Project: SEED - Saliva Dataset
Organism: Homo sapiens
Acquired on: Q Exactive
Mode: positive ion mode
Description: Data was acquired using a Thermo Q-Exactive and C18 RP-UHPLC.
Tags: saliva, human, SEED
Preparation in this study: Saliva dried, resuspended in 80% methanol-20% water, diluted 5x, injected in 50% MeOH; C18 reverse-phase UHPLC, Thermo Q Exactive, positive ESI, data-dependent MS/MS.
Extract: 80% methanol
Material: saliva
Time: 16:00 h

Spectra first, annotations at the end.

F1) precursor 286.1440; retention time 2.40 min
70.0658/27 72.0363/23 107.0495/1000 [C7H7O+ hydroxybenzyl] 137.0604/90 [C8H9O2+] 142.0054/21 143.0495/56 [C10H7O+]
145.0655/138 [C10H9O+] 162.1217/21 175.0762/289 [C11H11O2+] 194.9548/23 209.0968/116 [C15H13O+] 237.0919/160 [C16H13O2+]
254.0959/28 269.1181/652 [C17H17O3+] 269.1445/42 270.1219/36 286.1443/564 [precursor]
F2) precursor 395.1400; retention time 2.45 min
69.0340/60 [C4H5O+] 70.0656/156 [C4H8N+] 81.0337/42 [C5H5O+] 84.0814/41 [C5H10N+] 97.9690/34 [C3NOS+] 99.0445/294 [C5H7O2+]
108.0446/78 [C6H6NO+] 124.0874/490 [C6H10N3+] 145.8234/51 148.0764/68 [C9H10NO+] 156.0118/157 [C6H6NO2S+] 174.0919/49 [C11H12NO+]
176.9719/33 192.1028/77 [C11H14NO2+] 204.0445/525 206.0809/130 [C11H12NO3+] 210.1134/48 [C11H16NO3+] 224.0918/72 [C11H14NO4+]
254.0485/154 [C11H12NO4S+] 272.0585/74 [C11H14NO5S+] 279.0946/52 395.1391/1000 [precursor]
F3) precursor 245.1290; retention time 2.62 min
70.0657/322 [C4H8N+] 97.0759/260 [C5H9N2+] 107.0495/145 [C7H7O+] 146.0603/35 [C9H8NO+] 158.0152/36 193.8755/34
245.1296/1000 [precursor]
F4) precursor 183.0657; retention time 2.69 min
53.0393/65 [C4H5+] 95.0494/613 [C6H7O+] 96.0527/37 113.9641/44 123.0443/1000 [C7H7O2+] 123.0807/43
124.0474/35 125.0233/20 125.0602/55 137.0971/23 140.0472/211 [C7H8O3+•] 155.0707/248 [C8H11O3+]
165.0551/34 165.0916/21 183.0660/86 [precursor]
F5) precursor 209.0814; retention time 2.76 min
75.0446/70 [C3H7O2+] 85.0287/132 [C4H5O2+] 91.0545/195 [C7H7+] 93.0337/282 [C6H5O+] 93.0700/151 [C7H9+] 95.0492/46 [C6H7O+]
97.0649/65 [C6H9O+] 106.0414/447 [C7H6O+•] 121.0651/490 [C8H9O+] 123.0807/55 [C8H11O+] 125.0601/265 [C7H9O2+] 135.0805/46 [C9H11O+]
137.0606/70 [C8H9O2+] 149.0603/1000 [C9H9O2+] 151.0756/66 [C9H11O2+] 153.0914/161 [C9H13O2+] 163.0754/73 [C10H11O2+] 167.0709/76 [C9H11O3+]
177.0547/287 [C10H9O3+] 181.0863/223 [C10H13O3+] 191.0706/171 [C11H11O3+] 209.0811/653 [precursor]
F6) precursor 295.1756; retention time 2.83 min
59.0498/182 [C3H7O+] 66.9783/36 72.0997/40 87.0444/1000 [C4H7O2+] 89.0602/77 [C4H9O2+] 117.0554/56 [C5H9O3+]
168.0680/48 259.1035/46
F7) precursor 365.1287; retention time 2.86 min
68.0499/26 69.0340/147 [C4H5O+] 70.0655/34 [C4H8N+] 93.0578/91 [C6H7N+•] 96.0446/73 [C5H6NO+] 106.0656/32
108.0448/162 [C6H6NO+] 110.0604/24 124.0395/102 [C6H6NO2+] 124.0873/594 [C6H10N3+] 136.0759/130 [C8H10NO+] 138.0558/134 [C7H8NO2+]
144.0814/134 [C10H10N+] 156.0118/222 [C6H6NO2S+] 162.0917/154 [C10H12NO+] 168.0658/36 [C8H10NO3+] 179.0945/31 194.0818/215 [C10H12NO3+]
204.0443/842 205.0452/27 242.0489/210 [C10H12NO4S+] 365.1287/1000 [precursor]
F8) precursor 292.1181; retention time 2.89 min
63.8828/25 68.9820/26 95.0491/32 107.0493/227 [C7H7O+] 119.0494/153 [C8H7O+] 121.0652/37 [C8H9O+]
123.0443/357 [C7H7O2+] 128.0702/28 [C6H10NO2+] 128.8850/26 143.0502/30 147.0442/220 [C9H7O2+] 165.0550/544 [C9H9O3+]
200.1072/41 [C13H14NO+] 218.1207/33 228.1024/128 [C14H14NO2+] 241.0242/36 246.1131/1000 [C14H16NO3+] 247.1165/43
292.1188/143 [precursor]
F9) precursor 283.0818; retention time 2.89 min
51.9612/36 59.0497/177 [C3H7O+] 68.0685/42 75.0536/41 81.0338/66 [C5H5O+] 85.0288/73 [C4H5O2+]
89.0598/74 [C4H9O2+] 112.0757/69 116.0198/49 121.0288/1000 [C7H5O2+] 139.0394/199 [C7H7O3+] 273.2019/51
F10) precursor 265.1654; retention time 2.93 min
59.0498/75 [C3H7O+] 62.0685/41 81.0699/42 [C6H9+] 87.0444/1000 [C4H7O2+] 89.0599/89 [C4H9O2+] 101.0601/103 [C5H9O2+]
104.9310/39 120.8954/42 127.9502/44 145.0171/54 149.0603/68 [C9H9O2+] 176.0445/73
181.0727/106
F11) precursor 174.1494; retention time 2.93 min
59.0498/119 [C3H7O+] 69.0704/99 [C5H9+] 119.0867/20 128.1437/1000 [C8H18N+] 132.0812/23
F12) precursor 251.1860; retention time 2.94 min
57.0342/49 [C3H5O+] 59.0498/1000 [C3H7O+] 81.0702/63 [C6H9+] 93.0172/35 108.1182/34 117.0912/168 [C6H13O2+]
177.0564/37 191.0866/266 191.1022/41 219.0812/155 223.0126/62
F13) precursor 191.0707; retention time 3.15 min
93.0705/35 [C7H9+] 103.0544/548 [C8H7+] 105.0701/65 [C8H9+] 107.0494/50 [C7H7O+] 107.0858/53 [C8H11+] 117.0706/42 [C9H9+]
118.0416/139 [C8H6O+•] 124.1504/40 131.0496/677 [C9H7O+] 131.0860/51 133.0653/47 [C9H9O+] 135.0807/82 [C9H11O+]
145.1019/41 147.0454/38 [C9H7O2+] 148.0524/357 [C9H8O2+•] 149.0967/47 163.0757/762 [C10H11O2+] 163.1508/37
164.0801/58 173.0611/59 [C11H9O2+] 176.0472/67 191.0703/1000 [precursor]
F14) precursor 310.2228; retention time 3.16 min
54.9218/45 59.0497/70 [C3H7O+] 73.0290/52 [C3H5O2+] 87.0445/461 [C4H7O2+] 89.0600/1000 [C4H9O2+] 101.0604/191 [C5H9O2+]
103.0756/57 [C5H11O2+] 133.0864/345 [C6H13O3+] 177.1126/116 [C8H17O4+] 262.2232/56 299.1788/55 310.2235/199 [precursor]
F15) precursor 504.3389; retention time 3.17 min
70.0656/238 72.9120/30 86.0964/34 87.0443/158 [C4H7O2+] 89.0600/1000 [C4H9O2+] 90.0633/41
102.0917/354 115.0869/39 133.0863/553 [C6H13O3+] 177.1127/141 [C8H17O4+] 226.1183/52 279.1351/104
F16) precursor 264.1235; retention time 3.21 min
58.0658/158 [C3H8N+] 70.0656/164 [C4H8N+] 82.0656/104 [C5H8N+] 96.0810/78 [C6H10N+] 98.0602/20 100.0760/526 [C5H10NO+]
107.0491/84 [C7H7O+] 110.0602/21 119.0495/198 [C8H7O+] 123.0443/385 [C7H7O2+] 136.0762/116 [C8H10NO+] 147.0444/248 [C9H7O2+]
159.0807/62 [C11H11O+] 160.0763/115 [C10H10NO+] 165.0550/300 [C9H9O3+] 176.1075/598 [C11H14NO+] 200.1071/25 [C13H14NO+] 218.1181/575 [C13H16NO2+]
219.1213/21 222.1131/344 [C12H16NO3+] 223.1173/18 264.1232/1000 [precursor]
F17) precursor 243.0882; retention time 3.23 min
58.0417/16 70.0655/13 73.0288/55 [C3H5O2+] 85.0289/9 [C4H5O2+] 89.0603/20 115.9902/11
123.1172/12 172.0874/221 [C10H10N3+] 187.0070/14 198.0668/15 [C11H8N3O+] 200.0825/27 [C11H10N3O+] 216.0777/144 [C11H10N3O2+]
243.0881/1000 [precursor]
F18) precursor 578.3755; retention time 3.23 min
59.0498/706 [C3H7O+] 70.0657/345 87.0443/80 [C4H7O2+] 89.0600/789 [C4H9O2+] 103.0757/1000 [C5H11O2+] 113.1066/68
127.0863/94 133.0860/529 [C6H13O3+] 147.1021/297 [C7H15O3+] 177.1134/93 [C8H17O4+] 216.1241/84 [C10H18NO4+] 255.3038/75
507.9967/79
F19) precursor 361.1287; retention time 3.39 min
91.0546/62 [C7H7+] 119.0493/101 [C8H7O+] 121.0650/30 135.0808/93 [C9H11O+] 137.0600/1000 [C8H9O2+] 147.0446/204 [C9H7O2+]
148.0519/60 149.0602/140 [C9H9O2+] 150.0680/237 [C9H10O2+•] 151.0395/56 [C8H7O3+] 162.0684/109 [C10H10O2+•] 175.0396/256 [C10H7O3+]
179.0710/64 [C10H11O3+] 192.0423/76 195.0653/169 [C10H11O4+] 207.0657/487 [C11H11O4+] 267.0651/30 299.0919/566 [C17H15O5+]
311.0915/212 [C18H15O5+] 329.1019/173 [C18H17O6+] 331.1182/70 [C18H19O6+] 361.1275/53 [precursor]
F20) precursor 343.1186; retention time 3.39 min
98.1127/27 105.0702/53 [C8H9+] 130.0415/54 133.0650/121 [C9H9O+] 137.0603/242 [C8H9O2+] 147.0439/53 [C9H7O2+]
149.0243/27 149.0600/43 [C9H9O2+] 161.0602/396 [C10H9O2+] 162.0681/1000 [C10H10O2+•] 163.0716/39 177.0552/128 [C10H9O3+]
181.0502/36 199.9977/29 251.0688/30 269.3347/24 283.0948/46 284.1046/35
311.0919/958 [C18H15O5+] 312.0941/102 314.8635/28 343.1191/200 [precursor]
F21) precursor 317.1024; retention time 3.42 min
121.0650/81 [C8H9O+] 137.0608/29 149.0598/41 [C9H9O2+] 151.0762/25 153.0701/29 181.0652/139 [C13H9O+]
207.0468/22 211.0758/99 [C14H11O2+] 213.0919/83 [C14H13O2+] 239.0712/95 [C15H11O3+] 241.0865/109 [C15H13O3+] 256.0727/27
257.0814/31 267.0657/39 285.0777/46 [C16H13O5+] 299.0917/1000 [C17H15O5+] 300.0958/40 317.1030/157 [precursor]
F22) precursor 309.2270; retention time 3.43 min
57.0341/59 [C3H5O+] 59.0498/1000 [C3H7O+] 95.0494/36 117.0914/168 [C6H13O2+]
F23) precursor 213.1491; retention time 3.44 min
55.0549/133 [C4H7+] 67.0548/156 [C5H7+] 71.0496/459 [C4H7O+] 79.0546/42 [C6H7+] 81.0702/150 [C6H9+] 83.0857/151 [C6H11+]
87.0447/52 [C4H7O2+] 88.0760/33 93.0703/119 [C7H9+] 95.0860/42 [C7H11+] 97.0651/730 [C6H9O+] 97.1015/464 [C7H13+]
107.0857/171 [C8H11+] 109.1016/163 [C8H13+] 111.0810/34 [C7H11O+] 125.0962/290 [C8H13O+] 135.0808/37 [C9H11O+] 135.1172/37 [C10H15+]
177.1277/43 [C12H17O+] 189.1129/88 195.1383/445 [C12H19O2+] 213.1487/1000 [precursor]
F24) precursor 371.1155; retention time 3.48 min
59.0501/47 [C3H7O+] 89.0601/105 90.9633/49 115.0762/48 [C6H11O2+] 117.0548/64 [C5H9O3+] 186.0896/548 [C10H13NNaO+]
256.1526/53 291.8862/58 361.7717/56 371.1154/1000 [precursor]
F25) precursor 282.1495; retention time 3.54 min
84.8642/52 121.9229/56 234.1034/98 250.0993/370 [C17H14O2+•] 265.1230/1000 [C18H17O2+] 267.8639/58

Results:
F1 (286.1440): Level 2: Coclaurine | C17H19NO3 | [M+H]+ | COc1cc2c(cc1O)C(Cc1ccc(O)cc1)NCC2
F2 (395.1400): C17H23N4O5S+; most likely C17H22N4O5S as [M+H]+. No structure assigned. Estimated probability 0.92.
F3 (245.1290): Ion formula C14H17N2O2+; adduct and structure open. Estimated probability 1.00.
F4 (183.0657): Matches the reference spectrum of Syringaldehyde. Formula C9H10O4, ion [M+H]+, structure C(=O)c1cc(OC)c(O)c(OC)c1.
F5 (209.0814): Ion formula C11H13O4+; adduct and structure open. Estimated probability 1.00.
F6 (295.1756): C13H27O7+; most likely C13H26O7 as [M+H]+. No structure assigned. Estimated probability 0.92.
F7 (365.1287): C16H21N4O4S+; most likely C16H20N4O4S as [M+H]+. No structure assigned.
F8 (292.1181): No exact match. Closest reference: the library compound, O=C(O)CCCCCNC(Cc1ccc(O)cc1)C(=O)O ([M+H]+ 296.1492), shifted by -4.0313 (-H4). Ion C15H18NO5+, neutral C15H17NO5. Reads as four fewer hydrogens (two more double bonds or rings). The formula is firmer than the structure.
F9 (283.0818): Ion formula C13H15O7+; adduct and structure open. Estimated probability 1.00.
F10 (265.1654): C12H25O6+; most likely C12H24O6 as [M+H]+. No structure assigned.
Possible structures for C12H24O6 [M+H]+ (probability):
18-Crown-6, C1COCCOCCOCCOCCOCCO1, p=0.52
2-[2-[2-(2-ethoxyethoxy)ethoxy]ethoxy]ethyl acetate, CCOCCOCCOCCOCCOC(C)=O (in silico), p=0.05
other, p=0.43
F11 (174.1494): C9H20NO2+; most likely C9H19NO2 as [M+H]+. No structure assigned. Class: Carboxylic acids and derivatives.
Possible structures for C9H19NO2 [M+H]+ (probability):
2-Aminononanoic acid, CCCCCCCC(N)C(=O)O, p=0.23
other, p=0.77
F12 (251.1860): C12H27O5+; most likely C12H26O5 as [M+H]+. No structure assigned. Class: Organooxygen compounds. Estimated probability 0.94.
Possible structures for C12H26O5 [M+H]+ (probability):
Tetrapropylene glycol, CC(O)COC(C)COC(C)COC(C)CO, p=0.52
CC(O)COC(C)COCC(C)OCC(C)O, p=0.05
1-[2-[2-(2-hydroxypropoxy)propoxy]propoxy]propan-2-ol, CC(O)COCC(C)OCC(C)OCC(C)O, p=0.05
CC(O)COCC(C)OC(C)COCC(C)O, p=0.05
other, p=0.33
F13 (191.0707): Ion formula C11H11O3+; adduct and structure open.
F14 (310.2228): C14H32NO6+; most likely C14H28O6 as [M+NH4]+. No structure assigned. Estimated probability 0.90.
Possible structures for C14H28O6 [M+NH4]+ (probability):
C1COCCCOCCOCCOCCOCCOC1 (in silico), p=0.06
C1COCCOCCCOCCOCCOCCOC1 (in silico), p=0.06
2,3-dimethyl-1,4,7,10,13,16-hexaoxacyclooctadecane, CC1OCCOCCOCCOCCOCCOC1C, p=0.06
CC1COCC(C)OCCOCCOCCOCCO1 (in silico), p=0.03
other, p=0.79
F15 (504.3389): Ion formula C22H50NO11+; adduct and structure open. Class: Organooxygen compounds. Estimated probability 1.00.
F16 (264.1235): C14H18NO4+; most likely C14H17NO4 as [M+H]+. No structure assigned.
Possible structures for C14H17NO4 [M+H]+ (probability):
CC(=O)C=C(C)NC(Cc1ccc(O)cc1)C(=O)O (in silico), p=0.11
other, p=0.89
F17 (243.0882): Best structure, with high confidence: lumichrome, Cc1cc2nc3[nH]c(=O)[nH]c(=O)c3nc2cc1C (C12H10N4O2, [M+H]+).
Possible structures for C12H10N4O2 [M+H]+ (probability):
lumichrome, Cc1cc2nc3[nH]c(=O)[nH]c(=O)c3nc2cc1C, p=0.91
other, p=0.09
F18 (578.3755): Ion formula C25H56NO13+; adduct and structure open.
F19 (361.1287): Ion formula C19H21O7+; adduct and structure open.
F20 (343.1186): Ion formula C19H19O6+; adduct and structure open.
F21 (317.1024): C17H17O6+; most likely C17H16O6 as [M+H]+. No structure assigned. Estimated probability 0.98.
F22 (309.2270): C15H33O6+; most likely C15H32O6 as [M+H]+. No structure assigned.
Possible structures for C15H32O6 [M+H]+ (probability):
PPG (5), CC(O)COC(C)COC(C)COC(C)COC(C)CO, p=0.28
CC(O)COCC(C)OC(C)COCC(C)OC(C)CO, p=0.08
CC(O)COC(C)COCC(C)OCC(C)OCC(C)O, p=0.04
OCCCOCCCOCCCOCCCOCCCO, p=0.03
other, p=0.57
F23 (213.1491): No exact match. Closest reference: 12-Hydroxy lauric acid, O=C(O)CCCCCCCCCCCO ([M+H-H2O]+ 199.1693), shifted by +13.9793 (+O -H2). Ion formula C12H21O3+. The formula is firmer than the structure.
F24 (371.1155): C16H20N4NaO3S+; most likely C16H20N4O3S as [M+Na]+. No structure assigned. Another ion of the same compound would help confirm this.
F25 (282.1495): Ion formula C18H20NO2+; adduct and structure open.
